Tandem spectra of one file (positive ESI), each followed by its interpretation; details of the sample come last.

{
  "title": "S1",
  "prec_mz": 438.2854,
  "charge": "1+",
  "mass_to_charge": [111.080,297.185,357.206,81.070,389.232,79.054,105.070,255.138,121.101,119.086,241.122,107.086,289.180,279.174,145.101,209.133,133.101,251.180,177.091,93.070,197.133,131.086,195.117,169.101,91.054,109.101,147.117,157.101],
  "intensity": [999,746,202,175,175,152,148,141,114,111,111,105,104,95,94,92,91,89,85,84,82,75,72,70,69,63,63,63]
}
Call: Likely formula C24H36O6 ([M+NH4]+, ion C24H40NO6+). Retention time: 10.4 min.
Peak formulas, by exact mass: 389.232 C23H33O5+ (CH7NO lost); 357.206 C22H29O4+ (C2H11NO2 lost); 289.180 C18H25O3+; 209.133 C16H17+; 197.133 C15H17+; 195.117 C15H15+; 177.091 C11H13O2+; 169.101 C13H13+; 157.101 C12H13+; 147.117 C11H15+; 133.101 C10H13+; 131.086 C10H11+; 121.101 C9H13+; 119.086 C9H11+; 111.080 C7H11O+; 109.101 C8H13+; 107.086 C8H11+; 105.070 C8H9+; 93.070 C7H9+; 91.054 C7H7+; 81.070 C6H9+; 79.054 C6H7+

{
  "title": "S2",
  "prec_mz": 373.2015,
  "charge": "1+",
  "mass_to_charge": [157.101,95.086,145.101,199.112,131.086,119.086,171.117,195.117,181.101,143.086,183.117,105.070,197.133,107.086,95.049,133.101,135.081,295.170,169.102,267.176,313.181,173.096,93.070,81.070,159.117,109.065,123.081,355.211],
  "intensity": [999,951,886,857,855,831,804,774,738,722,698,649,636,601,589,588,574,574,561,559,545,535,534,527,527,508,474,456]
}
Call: Composition C22H29O5+; not identified further. Retention time: 8.3 min.
Peak formulas, by exact mass: 295.170 C20H23O2+ (C2H6O3 lost); 267.176 C19H23O+; 199.112 C14H15O+; 197.133 C15H17+; 195.117 C15H15+; 183.117 C14H15+; 181.101 C14H13+; 173.096 C12H13O+; 171.117 C13H15+; 169.102 C13H13+; 159.117 C12H15+; 157.101 C12H13+; 143.086 C11H11+; 135.081 C9H11O+; 133.101 C10H13+; 131.086 C10H11+; 123.081 C8H11O+; 119.086 C9H11+; 109.065 C7H9O+; 107.086 C8H11+; 105.070 C8H9+; 95.086 C7H11+; 95.049 C6H7O+; 93.070 C7H9+; 81.070 C6H9+

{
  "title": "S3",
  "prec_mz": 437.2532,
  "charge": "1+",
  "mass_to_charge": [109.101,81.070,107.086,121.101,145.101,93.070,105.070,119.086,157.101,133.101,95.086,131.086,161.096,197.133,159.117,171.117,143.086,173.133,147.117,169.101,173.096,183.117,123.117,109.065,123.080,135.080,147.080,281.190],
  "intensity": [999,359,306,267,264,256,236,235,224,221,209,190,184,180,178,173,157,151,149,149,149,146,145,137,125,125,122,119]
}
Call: Likely formula C24H36O7 ([M+H]+, ion C24H37O7+). Retention time: 7.2 min.
Peak formulas, by exact mass: 197.133 C15H17+; 183.117 C14H15+; 173.133 C13H17+; 173.096 C12H13O+; 171.117 C13H15+; 169.101 C13H13+; 161.096 C11H13O+; 159.117 C12H15+; 157.101 C12H13+; 147.117 C11H15+; 147.080 C10H11O+; 143.086 C11H11+; 135.080 C9H11O+; 133.101 C10H13+; 131.086 C10H11+; 123.117 C9H15+; 123.080 C8H11O+; 121.101 C9H13+; 119.086 C9H11+; 109.101 C8H13+; 109.065 C7H9O+; 107.086 C8H11+; 105.070 C8H9+; 95.086 C7H11+; 93.070 C7H9+; 81.070 C6H9+

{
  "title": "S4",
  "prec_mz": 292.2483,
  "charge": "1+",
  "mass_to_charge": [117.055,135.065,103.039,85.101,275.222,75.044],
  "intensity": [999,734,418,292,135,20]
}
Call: Likely formula C15H30O4 ([M+NH4]+, ion C15H34NO4+). Retention time: 10.8 min.
Peak formulas, by exact mass: 275.222 C15H31O4+ (NH3 lost); 135.065 C5H11O4+; 117.055 C5H9O3+; 103.039 C4H7O3+; 85.101 C6H13+
Structure candidates for C15H30O4 [M+NH4]+, most likely first: methyl 2-(2-decoxyethoxy)acetate, CCCCCCCCCCOCCOCC(=O)OC (0.12); not listed (0.88)

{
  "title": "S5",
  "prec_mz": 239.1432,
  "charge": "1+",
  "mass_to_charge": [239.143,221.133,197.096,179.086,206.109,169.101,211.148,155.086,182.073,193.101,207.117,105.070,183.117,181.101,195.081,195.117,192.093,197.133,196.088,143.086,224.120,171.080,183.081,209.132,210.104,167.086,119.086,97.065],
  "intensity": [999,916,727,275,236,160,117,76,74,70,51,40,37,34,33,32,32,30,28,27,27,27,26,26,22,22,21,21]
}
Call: Composition C17H19O+; not identified further. Retention time: 10.4 min.
Peak formulas, by exact mass: 239.143 precursor; 221.133 C17H17+ (H2O lost); 211.148 C16H19+ (CO lost); 207.117 C16H15+ (CH4O lost); 206.109 C16H14+•; 197.096 C14H13O+ (C3H6 lost); 193.101 C15H13+ (C2H6O lost); 183.117 C14H15+ (C3H4O lost); 179.086 C14H11+ (C3H8O lost); 169.101 C13H13+ (C4H6O lost); 155.086 C12H11+ (C5H8O lost); 105.070 C8H9+

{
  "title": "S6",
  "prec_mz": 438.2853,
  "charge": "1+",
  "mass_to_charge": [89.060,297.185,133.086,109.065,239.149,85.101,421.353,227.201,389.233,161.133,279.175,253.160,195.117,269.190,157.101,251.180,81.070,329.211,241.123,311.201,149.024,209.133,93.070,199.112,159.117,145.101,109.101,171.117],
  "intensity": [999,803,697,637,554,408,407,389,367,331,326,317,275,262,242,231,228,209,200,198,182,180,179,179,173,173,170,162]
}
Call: Likely formula C24H36O6 ([M+NH4]+, ion C24H40NO6+). Retention time: 10.8 min.
Peak formulas, by exact mass: 389.233 C23H33O5+ (CH7NO lost); 329.211 C21H29O3+; 311.201 C21H27O2+; 239.149 C10H23O6+; 227.201 C14H27O2+; 209.133 C16H17+; 199.112 C14H15O+; 195.117 C15H15+; 171.117 C13H15+; 161.133 C12H17+; 159.117 C12H15+; 157.101 C12H13+; 149.024 C8H5O3+; 109.101 C8H13+; 109.065 C7H9O+; 93.070 C7H9+; 85.101 C6H13+; 81.070 C6H9+

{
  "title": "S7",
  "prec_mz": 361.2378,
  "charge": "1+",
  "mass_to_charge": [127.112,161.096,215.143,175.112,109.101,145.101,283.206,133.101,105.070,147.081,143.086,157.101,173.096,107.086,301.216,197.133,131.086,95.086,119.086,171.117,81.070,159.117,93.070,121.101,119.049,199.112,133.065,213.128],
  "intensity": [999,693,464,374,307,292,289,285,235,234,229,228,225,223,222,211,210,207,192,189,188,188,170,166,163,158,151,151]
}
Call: Composition C22H33O4+; not identified further. Retention time: 8.3 min.
Peak formulas, by exact mass: 301.216 C20H29O2+ (C2H4O2 lost); 283.206 C20H27O+ (C2H6O3 lost); 215.143 C15H19O+; 213.128 C15H17O+; 199.112 C14H15O+; 197.133 C15H17+; 175.112 C12H15O+; 173.096 C12H13O+; 171.117 C13H15+; 161.096 C11H13O+; 159.117 C12H15+; 157.101 C12H13+; 147.081 C10H11O+; 143.086 C11H11+; 133.101 C10H13+; 133.065 C9H9O+; 131.086 C10H11+; 127.112 C8H15O+; 121.101 C9H13+; 119.086 C9H11+; 119.049 C8H7O+; 109.101 C8H13+; 107.086 C8H11+; 105.070 C8H9+; 95.086 C7H11+; 93.070 C7H9+; 81.070 C6H9+

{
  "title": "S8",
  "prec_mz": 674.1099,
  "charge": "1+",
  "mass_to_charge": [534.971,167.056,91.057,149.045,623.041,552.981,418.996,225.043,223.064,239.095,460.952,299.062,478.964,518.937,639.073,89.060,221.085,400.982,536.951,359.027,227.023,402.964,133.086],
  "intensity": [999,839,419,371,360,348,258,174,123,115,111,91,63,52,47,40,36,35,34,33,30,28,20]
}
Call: Not annotated. Retention time: 11.4 min.

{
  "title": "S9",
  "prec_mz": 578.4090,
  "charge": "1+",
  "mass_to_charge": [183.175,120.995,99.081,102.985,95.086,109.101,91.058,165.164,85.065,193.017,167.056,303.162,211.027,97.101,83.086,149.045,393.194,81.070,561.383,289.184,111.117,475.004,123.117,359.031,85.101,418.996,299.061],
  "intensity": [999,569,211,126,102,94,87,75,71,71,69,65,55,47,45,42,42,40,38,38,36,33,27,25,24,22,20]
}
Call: Likely formula C30H56O7S ([M+NH4]+, ion C30H60NO7S+). Retention time: 11.7 min.
Peak formulas, by exact mass: 393.194 C18H33O7S+; 211.027 C6H11O6S+; 193.017 C6H9O5S+; 183.175 C12H23O+; 167.056 C5H11O6+; 165.164 C12H21+; 149.045 C5H9O5+; 120.995 C3H5O3S+; 109.101 C8H13+; 102.985 C3H3O2S+; 99.081 C6H11O+; 97.101 C7H13+; 95.086 C7H11+; 91.058 C4H11S+; 85.065 C5H9O+; 83.086 C6H11+; 81.070 C6H9+

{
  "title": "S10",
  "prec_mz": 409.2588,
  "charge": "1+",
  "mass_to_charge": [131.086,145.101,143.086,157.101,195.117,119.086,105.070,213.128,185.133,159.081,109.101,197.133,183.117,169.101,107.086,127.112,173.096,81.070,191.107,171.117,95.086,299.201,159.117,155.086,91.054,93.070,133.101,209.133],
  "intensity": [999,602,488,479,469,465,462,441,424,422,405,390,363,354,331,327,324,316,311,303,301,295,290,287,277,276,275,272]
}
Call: Composition C23H37O6+; not identified further. Retention time: 8.1 min.
Peak formulas, by exact mass: 299.201 C20H27O2+; 213.128 C15H17O+; 209.133 C16H17+; 197.133 C15H17+; 195.117 C15H15+; 191.107 C12H15O2+; 185.133 C14H17+; 183.117 C14H15+; 173.096 C12H13O+; 171.117 C13H15+; 169.101 C13H13+; 159.117 C12H15+; 159.081 C11H11O+; 157.101 C12H13+; 155.086 C12H11+; 143.086 C11H11+; 133.101 C10H13+; 131.086 C10H11+; 127.112 C8H15O+; 119.086 C9H11+; 109.101 C8H13+; 107.086 C8H11+; 105.070 C8H9+; 95.086 C7H11+; 93.070 C7H9+; 91.054 C7H7+; 81.070 C6H9+

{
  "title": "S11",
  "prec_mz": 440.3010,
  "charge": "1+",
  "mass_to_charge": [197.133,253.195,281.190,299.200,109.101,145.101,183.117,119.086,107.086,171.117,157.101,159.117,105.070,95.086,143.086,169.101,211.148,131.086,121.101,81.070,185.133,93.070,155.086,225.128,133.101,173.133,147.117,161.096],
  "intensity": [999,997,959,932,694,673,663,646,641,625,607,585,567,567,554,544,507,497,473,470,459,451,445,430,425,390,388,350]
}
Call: Likely formula C24H38O6 ([M+NH4]+, ion C24H42NO6+). Retention time: 9.0 min.
Peak formulas, by exact mass: 225.128 C16H17O+; 211.148 C16H19+; 197.133 C15H17+; 185.133 C14H17+; 183.117 C14H15+; 173.133 C13H17+; 171.117 C13H15+; 169.101 C13H13+; 161.096 C11H13O+; 159.117 C12H15+; 157.101 C12H13+; 155.086 C12H11+; 147.117 C11H15+; 143.086 C11H11+; 133.101 C10H13+; 131.086 C10H11+; 121.101 C9H13+; 119.086 C9H11+; 109.101 C8H13+; 107.086 C8H11+; 105.070 C8H9+; 95.086 C7H11+; 93.070 C7H9+; 81.070 C6H9+

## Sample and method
Source given for the study: environmental samples
Mass spectrometer: Q Exactive
Study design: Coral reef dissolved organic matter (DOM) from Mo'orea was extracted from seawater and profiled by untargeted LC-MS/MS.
Material: seawater DOM (PPL extract)
Setting: coral reef, Mo'orea
Method: Q Exactive LC-MS/MS, PPL extract
Project: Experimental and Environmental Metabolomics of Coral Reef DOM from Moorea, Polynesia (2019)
